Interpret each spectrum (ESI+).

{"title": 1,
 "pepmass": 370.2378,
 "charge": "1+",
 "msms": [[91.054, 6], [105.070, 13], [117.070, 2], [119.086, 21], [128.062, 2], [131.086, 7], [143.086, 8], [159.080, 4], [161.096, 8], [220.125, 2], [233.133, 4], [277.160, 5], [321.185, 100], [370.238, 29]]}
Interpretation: Composition C23H32NO3+; not identified further. Retention 18.1 min.
Peaks: 91.054 C7H7+; 105.070 C8H9+; 119.086 C9H11+; 131.086 C10H11+; 143.086 C11H11+; 161.096 C11H13O+; 277.160 C20H21O+ loss of C3H11NO2; 321.185 C22H25O2+ loss of CH7NO; 370.238 C23H32NO3+ precursor

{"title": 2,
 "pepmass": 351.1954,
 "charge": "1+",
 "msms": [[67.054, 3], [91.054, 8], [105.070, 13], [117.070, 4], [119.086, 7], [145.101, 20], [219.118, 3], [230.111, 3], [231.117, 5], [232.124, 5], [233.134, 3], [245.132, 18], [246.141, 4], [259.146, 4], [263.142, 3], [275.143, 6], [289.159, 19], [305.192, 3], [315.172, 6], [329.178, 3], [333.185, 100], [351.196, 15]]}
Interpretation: Composition C23H27O3+; not identified further. Retention 18.1 min.
Peaks: 91.054 C7H7+; 105.070 C8H9+; 117.070 C9H9+; 119.086 C9H11+; 145.101 C11H13+; 231.117 C18H15+; 245.132 C19H17+; 275.143 C20H19O+ loss of C3H8O2; 289.159 C21H21O+ loss of C2H6O2; 333.185 C23H25O2+ loss of H2O; 351.196 C23H27O3+ precursor

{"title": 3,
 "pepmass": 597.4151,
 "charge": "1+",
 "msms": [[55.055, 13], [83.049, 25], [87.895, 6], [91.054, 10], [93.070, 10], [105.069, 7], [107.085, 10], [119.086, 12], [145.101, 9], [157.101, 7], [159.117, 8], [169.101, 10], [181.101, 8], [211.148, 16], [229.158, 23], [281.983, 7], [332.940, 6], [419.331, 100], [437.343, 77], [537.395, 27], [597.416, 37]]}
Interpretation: Composition C37H57O6+; not identified further. Retention 20.0 min.
Peaks: 55.055 C4H7+; 83.049 C5H7O+; 91.054 C7H7+; 93.070 C7H9+; 105.069 C8H9+; 107.085 C8H11+; 119.086 C9H11+; 145.101 C11H13+; 157.101 C12H13+; 159.117 C12H15+; 169.101 C13H13+; 181.101 C14H13+; 211.148 C16H19+; 229.158 C16H21O+; 419.331 C30H43O+; 437.343 C30H45O2+; 537.395 C35H53O4+ loss of C2H4O2; 597.416 C37H57O6+ precursor

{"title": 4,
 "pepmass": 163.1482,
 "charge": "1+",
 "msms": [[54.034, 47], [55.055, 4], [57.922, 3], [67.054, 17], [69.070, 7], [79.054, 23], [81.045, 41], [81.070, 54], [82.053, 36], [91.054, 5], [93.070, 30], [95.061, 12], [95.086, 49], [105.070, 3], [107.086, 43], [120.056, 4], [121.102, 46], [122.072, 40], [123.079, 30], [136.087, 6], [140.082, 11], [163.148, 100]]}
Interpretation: Composition C12H19+; not identified further. Retention 20.3 min.
Peaks: 55.055 C4H7+; 67.054 C5H7+ loss of C7H12; 69.070 C5H9+ loss of C7H10; 79.054 C6H7+ loss of C6H12; 81.070 C6H9+ loss of C6H10; 91.054 C7H7+ loss of C5H12; 93.070 C7H9+ loss of C5H10; 95.086 C7H11+ loss of C5H8; 105.070 C8H9+ loss of C4H10; 107.086 C8H11+ loss of C4H8; 121.102 C9H13+ loss of C3H6; 163.148 C12H19+ precursor

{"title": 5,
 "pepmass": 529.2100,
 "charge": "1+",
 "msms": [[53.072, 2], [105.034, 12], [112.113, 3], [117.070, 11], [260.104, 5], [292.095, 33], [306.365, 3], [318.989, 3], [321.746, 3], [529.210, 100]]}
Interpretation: Best structure, with high confidence: Asperphenamate, O=C(NC(COC(=O)C(Cc1ccccc1)NC(=O)c1ccccc1)Cc1ccccc1)c1ccccc1 (C32H30N2O4, [M+Na]+). Likely class: Carboxylic acids and derivatives. Retention 17.8 min.
Peaks: 105.034 C7H5O+ benzoyl; 112.113 C7H14N+; 117.070 C9H9+; 260.104 C16H15NNaO+; 292.095 C16H15NNaO3+; 529.210 C32H30N2NaO4+ precursor
Candidates for C32H30N2O4 [M+Na]+, with the chance of each: Asperphenamate, O=C(NC(COC(=O)C(Cc1ccccc1)NC(=O)c1ccccc1)Cc1ccccc1)c1ccccc1: 0.98; none of these: 0.02

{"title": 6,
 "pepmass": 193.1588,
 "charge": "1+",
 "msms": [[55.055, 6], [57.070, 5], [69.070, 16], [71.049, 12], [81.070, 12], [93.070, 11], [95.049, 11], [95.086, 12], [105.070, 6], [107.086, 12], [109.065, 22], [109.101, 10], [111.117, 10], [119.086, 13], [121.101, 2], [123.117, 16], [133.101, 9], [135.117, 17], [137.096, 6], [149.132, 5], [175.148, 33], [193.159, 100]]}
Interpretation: Level 3: related to the [M+H-2H2O]+ ion of 12-Hydroxy lauric acid, O=C(O)CCCCCCCCCCCO, with +C (+12.0000 Da). That gives C13H21O+. The scaffold is a hypothesis. Retention 18.4 min.
Peaks: 55.055 C4H7+; 57.070 C4H9+; 69.070 C5H9+; 71.049 C4H7O+; 81.070 C6H9+; 93.070 C7H9+; 95.049 C6H7O+ loss of C7H14; 95.086 C7H11+ loss of C6H10O; 105.070 C8H9+ loss of C5H12O; 107.086 C8H11+ loss of C5H10O; 109.065 C7H9O+ loss of C6H12; 109.101 C8H13+ loss of C5H8O; 111.117 C8H15+ loss of C5H6O; 119.086 C9H11+ loss of C4H10O; 121.101 C9H13+ loss of C4H8O; 123.117 C9H15+ loss of C4H6O; 133.101 C10H13+ loss of C3H8O; 135.117 C10H15+ loss of C3H6O; 137.096 C9H13O+ loss of C4H8; 149.132 C11H17+ loss of C2H4O; 175.148 C13H19+ loss of H2O; 193.159 C13H21O+ precursor

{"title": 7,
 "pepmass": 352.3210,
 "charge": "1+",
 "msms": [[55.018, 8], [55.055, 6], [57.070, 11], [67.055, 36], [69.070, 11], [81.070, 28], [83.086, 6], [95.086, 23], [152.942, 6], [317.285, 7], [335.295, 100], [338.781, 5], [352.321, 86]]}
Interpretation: Composition C22H42NO2+; not identified further. Retention 19.5 min.
Peaks: 55.018 C3H3O+; 55.055 C4H7+; 57.070 C4H9+; 67.055 C5H7+; 69.070 C5H9+; 81.070 C6H9+; 83.086 C6H11+; 95.086 C7H11+; 317.285 C22H37O+ loss of H2O + NH3; 335.295 C22H39O2+ loss of NH3; 352.321 C22H42NO2+ precursor

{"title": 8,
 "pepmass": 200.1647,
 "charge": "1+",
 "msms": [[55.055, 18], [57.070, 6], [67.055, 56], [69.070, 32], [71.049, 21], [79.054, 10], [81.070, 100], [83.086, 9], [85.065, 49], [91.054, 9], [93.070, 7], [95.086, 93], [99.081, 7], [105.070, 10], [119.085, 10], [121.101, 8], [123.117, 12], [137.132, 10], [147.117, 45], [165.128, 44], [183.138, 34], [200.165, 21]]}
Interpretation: Composition C11H22NO2+; not identified further. Retention 19.6 min.
Peaks: 55.055 C4H7+; 57.070 C4H9+; 67.055 C5H7+; 69.070 C5H9+; 71.049 C4H7O+; 79.054 C6H7+; 81.070 C6H9+; 83.086 C6H11+; 85.065 C5H9O+; 91.054 C7H7+; 93.070 C7H9+; 95.086 C7H11+; 99.081 C6H11O+; 105.070 C8H9+ loss of C3H13NO2; 119.085 C9H11+ loss of C2H11NO2; 121.101 C9H13+ loss of C2H9NO2; 123.117 C9H15+ loss of C2H7NO2; 137.132 C10H17+ loss of CH5NO2; 147.117 C11H15+ loss of 2 H2O + NH3; 165.128 C11H17O+ loss of H2O + NH3; 183.138 C11H19O2+ loss of NH3; 200.165 C11H22NO2+ precursor

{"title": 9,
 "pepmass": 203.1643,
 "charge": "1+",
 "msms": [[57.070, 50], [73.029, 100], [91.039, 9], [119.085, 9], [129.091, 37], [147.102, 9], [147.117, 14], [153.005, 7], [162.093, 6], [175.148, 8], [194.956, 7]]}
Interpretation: Ion C11H23O3+, likely [M+H]+ of C11H22O3; structure open. Retention 18.3 min.
Peaks: 57.070 C4H9+; 73.029 C3H5O2+; 91.039 C3H7O3+; 119.085 C9H11+ loss of C2H12O3; 129.091 C7H13O2+ loss of C4H10O; 147.102 C7H15O3+ loss of C4H8
Candidates for C11H22O3 [M+H]+, with the chance of each: butyl 3-butoxypropanoate, CCCCOCCC(=O)OCCCC: 0.07; 2,3-dibutoxypropanal, CCCCOCC(C=O)OCCCC: 0.04; 1,1-dibutoxypropan-2-one, CCCCOC(OCCCC)C(C)=O: 0.04; 1,3-dibutoxypropan-2-one, CCCCOCC(=O)COCCCC (in silico): 0.04; none of these: 0.81

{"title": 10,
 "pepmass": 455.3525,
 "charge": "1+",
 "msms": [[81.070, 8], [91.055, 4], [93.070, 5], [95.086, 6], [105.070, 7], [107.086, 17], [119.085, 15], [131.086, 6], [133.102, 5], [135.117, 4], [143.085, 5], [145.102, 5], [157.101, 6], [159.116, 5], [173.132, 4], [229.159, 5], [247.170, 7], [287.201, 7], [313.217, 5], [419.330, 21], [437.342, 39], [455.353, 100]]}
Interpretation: Composition C30H47O3+; not identified further. Likely class: Prenol lipids. Retention 19.7 min.
Peaks: 81.070 C6H9+; 91.055 C7H7+; 93.070 C7H9+; 95.086 C7H11+; 105.070 C8H9+; 107.086 C8H11+; 119.085 C9H11+; 131.086 C10H11+; 133.102 C10H13+; 135.117 C10H15+; 143.085 C11H11+; 145.102 C11H13+; 157.101 C12H13+; 159.116 C12H15+; 173.132 C13H17+; 229.159 C16H21O+; 247.170 C16H23O2+; 287.201 C19H27O2+; 313.217 C21H29O2+; 419.330 C30H43O+ loss of 2 H2O; 437.342 C30H45O2+ loss of H2O; 455.353 C30H47O3+ precursor

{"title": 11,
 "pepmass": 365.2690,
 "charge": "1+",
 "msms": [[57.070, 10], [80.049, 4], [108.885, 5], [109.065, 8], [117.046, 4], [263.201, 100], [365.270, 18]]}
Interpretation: Composition C22H37O4+; not identified further. Retention 19.6 min.
Peaks: 57.070 C4H9+; 109.065 C7H9O+; 263.201 C17H27O2+; 365.270 C22H37O4+ precursor

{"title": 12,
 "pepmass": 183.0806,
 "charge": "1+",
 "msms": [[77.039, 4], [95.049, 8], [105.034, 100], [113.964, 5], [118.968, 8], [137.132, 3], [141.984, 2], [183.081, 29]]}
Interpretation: Composition C13H11O+; not identified further. Retention 17.6 min.
Peaks: 77.039 C6H5+; 95.049 C6H7O+ loss of C7H4; 105.034 C7H5O+ loss of C6H6; 183.081 C13H11O+ precursor

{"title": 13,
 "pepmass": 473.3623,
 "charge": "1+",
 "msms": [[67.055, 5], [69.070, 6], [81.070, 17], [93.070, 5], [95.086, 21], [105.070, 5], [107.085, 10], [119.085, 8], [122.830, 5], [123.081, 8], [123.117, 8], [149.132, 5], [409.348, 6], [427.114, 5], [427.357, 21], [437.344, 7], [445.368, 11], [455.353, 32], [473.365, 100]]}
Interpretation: Composition C30H49O4+; not identified further. Retention 18.0 min.
Peaks: 67.055 C5H7+; 69.070 C5H9+; 81.070 C6H9+; 93.070 C7H9+; 95.086 C7H11+; 105.070 C8H9+; 107.085 C8H11+; 119.085 C9H11+; 123.081 C8H11O+; 123.117 C9H15+; 149.132 C11H17+; 427.357 C29H47O2+ loss of CH2O2; 445.368 C29H49O3+ loss of CO; 455.353 C30H47O3+ loss of H2O; 473.365 C30H49O4+ precursor

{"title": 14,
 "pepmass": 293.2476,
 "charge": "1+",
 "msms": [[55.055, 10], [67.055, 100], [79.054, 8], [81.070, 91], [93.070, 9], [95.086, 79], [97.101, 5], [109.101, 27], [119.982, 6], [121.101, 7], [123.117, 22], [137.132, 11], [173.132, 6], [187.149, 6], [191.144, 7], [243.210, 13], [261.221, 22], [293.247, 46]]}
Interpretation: Composition C19H33O2+; not identified further. Retention 19.1 min.
Peaks: 55.055 C4H7+; 67.055 C5H7+; 79.054 C6H7+; 81.070 C6H9+; 93.070 C7H9+; 95.086 C7H11+; 97.101 C7H13+; 109.101 C8H13+; 121.101 C9H13+; 123.117 C9H15+; 137.132 C10H17+; 191.144 C13H19O+; 243.210 C18H27+ loss of CH6O2; 261.221 C18H29O+ loss of CH4O; 293.247 C19H33O2+ precursor

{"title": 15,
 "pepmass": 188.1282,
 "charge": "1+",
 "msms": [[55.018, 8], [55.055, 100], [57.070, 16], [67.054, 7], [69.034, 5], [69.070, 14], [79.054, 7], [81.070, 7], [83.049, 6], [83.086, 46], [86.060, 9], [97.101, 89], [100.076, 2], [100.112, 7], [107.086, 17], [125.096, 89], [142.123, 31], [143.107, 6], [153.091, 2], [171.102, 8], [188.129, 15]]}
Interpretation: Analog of Azelaic acid (O=C(O)CCCCCCCC(=O)O); mass difference -0.9840, +HN -O. Ion C9H18NO3+, neutral C9H17NO3. Probably O replaced by NH (such as acid to amide); the site is not known. The scaffold is a hypothesis. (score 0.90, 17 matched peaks). Retention 18.9 min.
Peaks: 55.018 C3H3O+; 55.055 C4H7+; 57.070 C4H9+; 67.054 C5H7+; 69.034 C4H5O+; 69.070 C5H9+; 79.054 C6H7+; 81.070 C6H9+; 83.049 C5H7O+; 83.086 C6H11+; 86.060 C4H8NO+; 97.101 C7H13+ loss of C2H5NO3; 100.076 C5H10NO+ loss of C4H8O2; 100.112 C6H14N+ loss of C3H4O3; 107.086 C8H11+ loss of CH7NO3; 125.096 C8H13O+ loss of CH5NO2; 142.123 C8H16NO+ loss of CH2O2; 143.107 C8H15O2+ loss of CH3NO; 153.091 C9H13O2+ loss of H2O + NH3; 171.102 C9H15O3+ loss of NH3; 188.129 C9H18NO3+ precursor

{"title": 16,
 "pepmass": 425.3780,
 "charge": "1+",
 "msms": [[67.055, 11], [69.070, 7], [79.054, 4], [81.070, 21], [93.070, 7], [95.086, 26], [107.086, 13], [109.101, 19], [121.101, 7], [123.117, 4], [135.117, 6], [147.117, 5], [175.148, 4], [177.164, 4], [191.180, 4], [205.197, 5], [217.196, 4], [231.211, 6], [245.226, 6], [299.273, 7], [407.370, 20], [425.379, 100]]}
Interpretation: Composition C30H49O+; not identified further. Retention 19.2 min.
Peaks: 67.055 C5H7+; 69.070 C5H9+; 79.054 C6H7+; 81.070 C6H9+; 93.070 C7H9+; 95.086 C7H11+; 107.086 C8H11+; 109.101 C8H13+; 121.101 C9H13+; 123.117 C9H15+; 135.117 C10H15+; 147.117 C11H15+; 175.148 C13H19+; 177.164 C13H21+; 191.180 C14H23+; 217.196 C16H25+; 231.211 C17H27+; 245.226 C18H29+; 299.273 C22H35+; 425.379 C30H49O+ precursor

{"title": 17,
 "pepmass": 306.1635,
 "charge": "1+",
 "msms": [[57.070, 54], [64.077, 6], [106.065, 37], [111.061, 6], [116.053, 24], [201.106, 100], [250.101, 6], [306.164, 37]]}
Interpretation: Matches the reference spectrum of buprofezin. Formula C16H23N3OS, ion [M+H]+, structure CC(C)N1C(=O)N(c2ccccc2)CSC1=NC(C)(C)C. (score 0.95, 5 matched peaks). Retention 18.5 min.
Peaks: 57.070 C4H9+; 106.065 C7H8N+; 116.053 C5H10NS+; 201.106 C9H17N2OS+; 250.101 C12H16N3OS+ loss of C4H8; 306.164 C16H24N3OS+ precursor

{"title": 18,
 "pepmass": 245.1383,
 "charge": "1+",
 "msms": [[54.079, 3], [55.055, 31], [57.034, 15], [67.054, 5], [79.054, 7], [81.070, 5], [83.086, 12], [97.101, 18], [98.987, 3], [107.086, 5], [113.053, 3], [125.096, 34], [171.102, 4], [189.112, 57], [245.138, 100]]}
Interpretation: Composition C12H21O5+; not identified further. Retention 18.7 min.
Peaks: 55.055 C4H7+; 57.034 C3H5O+; 67.054 C5H7+; 79.054 C6H7+; 81.070 C6H9+; 83.086 C6H11+; 97.101 C7H13+; 107.086 C8H11+; 125.096 C8H13O+; 171.102 C9H15O3+ loss of C3H6O2; 189.112 C9H17O4+ loss of C3H4O; 245.138 C12H21O5+ precursor

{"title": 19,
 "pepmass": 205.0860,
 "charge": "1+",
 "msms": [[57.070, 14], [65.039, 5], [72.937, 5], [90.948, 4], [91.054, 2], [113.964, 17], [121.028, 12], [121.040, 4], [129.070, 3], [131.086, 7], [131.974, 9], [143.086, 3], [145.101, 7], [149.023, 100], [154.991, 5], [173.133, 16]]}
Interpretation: Composition C12H13O3+; not identified further. Retention 18.7 min.
Peaks: 57.070 C4H9+; 65.039 C5H5+; 121.028 C7H5O2+ loss of C5H8O; 131.086 C10H11+ loss of C2H2O3; 149.023 C8H5O3+ loss of C4H8

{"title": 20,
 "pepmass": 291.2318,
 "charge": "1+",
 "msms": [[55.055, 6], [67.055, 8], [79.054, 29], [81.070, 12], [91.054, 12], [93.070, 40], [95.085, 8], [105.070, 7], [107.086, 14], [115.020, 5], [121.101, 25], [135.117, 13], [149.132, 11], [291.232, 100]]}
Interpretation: Composition C19H31O2+; not identified further. Likely class: Fatty Acyls. Retention 18.9 min.
Peaks: 55.055 C4H7+; 67.055 C5H7+; 79.054 C6H7+; 81.070 C6H9+; 91.054 C7H7+; 93.070 C7H9+; 95.085 C7H11+; 105.070 C8H9+; 107.086 C8H11+; 121.101 C9H13+; 135.117 C10H15+; 149.132 C11H17+; 291.232 C19H31O2+ precursor

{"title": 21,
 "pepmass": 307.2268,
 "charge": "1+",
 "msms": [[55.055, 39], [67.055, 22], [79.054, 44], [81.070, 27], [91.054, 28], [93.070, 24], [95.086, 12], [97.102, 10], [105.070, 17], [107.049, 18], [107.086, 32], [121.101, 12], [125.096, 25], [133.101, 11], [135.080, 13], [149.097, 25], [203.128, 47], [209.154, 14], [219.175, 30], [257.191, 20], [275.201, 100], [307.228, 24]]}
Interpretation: Composition C19H31O3+; not identified further. Retention 19.0 min.
Peaks: 55.055 C4H7+; 67.055 C5H7+; 79.054 C6H7+; 81.070 C6H9+; 91.054 C7H7+; 93.070 C7H9+; 95.086 C7H11+; 97.102 C7H13+; 105.070 C8H9+; 107.049 C7H7O+; 107.086 C8H11+; 121.101 C9H13+; 125.096 C8H13O+; 133.101 C10H13+; 135.080 C9H11O+; 149.097 C10H13O+; 209.154 C13H21O2+ loss of C6H10O; 219.175 C15H23O+ loss of C4H8O2; 257.191 C18H25O+ loss of CH6O2; 275.201 C18H27O2+ loss of CH4O; 307.228 C19H31O3+ precursor

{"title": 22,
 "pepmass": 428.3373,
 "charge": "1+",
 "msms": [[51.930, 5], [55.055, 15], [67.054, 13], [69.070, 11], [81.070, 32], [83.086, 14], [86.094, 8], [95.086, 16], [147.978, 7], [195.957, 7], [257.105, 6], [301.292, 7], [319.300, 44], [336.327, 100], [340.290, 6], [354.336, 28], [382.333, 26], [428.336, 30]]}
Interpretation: Composition C24H46NO5+; not identified further. Retention 19.1 min.
Peaks: 55.055 C4H7+; 67.054 C5H7+; 69.070 C5H9+; 81.070 C6H9+; 83.086 C6H11+; 95.086 C7H11+; 319.300 C22H39O+; 336.327 C22H42NO+ loss of C2H4O4; 354.336 C22H44NO2+ loss of C2H2O3; 382.333 C23H44NO3+ loss of CH2O2; 428.336 C24H46NO5+ precursor

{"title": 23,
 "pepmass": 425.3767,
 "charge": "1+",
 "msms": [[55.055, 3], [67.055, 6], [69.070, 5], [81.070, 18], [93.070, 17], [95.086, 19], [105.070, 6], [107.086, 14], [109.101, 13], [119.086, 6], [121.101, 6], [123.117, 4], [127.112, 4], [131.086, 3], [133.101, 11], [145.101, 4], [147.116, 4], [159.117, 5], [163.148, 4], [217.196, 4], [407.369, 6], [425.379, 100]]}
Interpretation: Composition C30H49O+; not identified further. Retention 21.2 min.
Peaks: 55.055 C4H7+; 67.055 C5H7+; 69.070 C5H9+; 81.070 C6H9+; 93.070 C7H9+; 95.086 C7H11+; 105.070 C8H9+; 107.086 C8H11+; 109.101 C8H13+; 119.086 C9H11+; 121.101 C9H13+; 123.117 C9H15+; 127.112 C8H15O+; 131.086 C10H11+; 133.101 C10H13+; 145.101 C11H13+; 147.116 C11H15+; 159.117 C12H15+; 163.148 C12H19+; 217.196 C16H25+; 407.369 C30H47+ loss of H2O; 425.379 C30H49O+ precursor

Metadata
Organism: Camellia sinensis
Acquired on: Thermo Q-Exactive Focus
Sample: factory: Sichuan Ya 'an Tea Factory Co. Ltd; material: dark tea leaves; time: 1 years storage; treatment: Jin-jian tea
Title: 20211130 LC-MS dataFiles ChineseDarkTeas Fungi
